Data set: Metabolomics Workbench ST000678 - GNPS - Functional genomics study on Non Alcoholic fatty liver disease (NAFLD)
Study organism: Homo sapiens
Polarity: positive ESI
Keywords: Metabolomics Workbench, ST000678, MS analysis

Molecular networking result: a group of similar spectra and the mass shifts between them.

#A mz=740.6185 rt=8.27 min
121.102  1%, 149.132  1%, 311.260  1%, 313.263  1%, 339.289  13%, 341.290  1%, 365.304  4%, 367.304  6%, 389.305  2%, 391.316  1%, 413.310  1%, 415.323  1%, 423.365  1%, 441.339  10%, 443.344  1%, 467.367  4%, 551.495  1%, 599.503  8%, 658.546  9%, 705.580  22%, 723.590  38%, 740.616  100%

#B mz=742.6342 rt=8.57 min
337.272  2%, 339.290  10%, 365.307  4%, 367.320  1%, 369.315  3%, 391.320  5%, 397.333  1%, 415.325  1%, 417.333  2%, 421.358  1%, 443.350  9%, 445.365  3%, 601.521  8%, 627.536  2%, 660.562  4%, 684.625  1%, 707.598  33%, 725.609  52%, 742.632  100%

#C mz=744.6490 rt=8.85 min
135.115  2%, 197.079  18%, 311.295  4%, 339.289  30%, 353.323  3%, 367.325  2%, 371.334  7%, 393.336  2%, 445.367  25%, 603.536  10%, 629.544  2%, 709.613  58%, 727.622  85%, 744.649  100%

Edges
C vs A: delta m/z 4.031, +H4
B vs A: delta m/z 2.016, +H2

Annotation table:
C: Best ion formula, uncertain: C47H86NO5+.
A: Peaks explained: 723.590 C47H79O5+, 705.580 C47H77O4+, 441.339 C29H45O3+, 339.289 C21H39O3+. DG 18:1_26:6, C47H78O5, [M+NH4]+; diacylglycerol by its class-specific fragments.
B: Best ion formula, uncertain: C47H84NO5+.
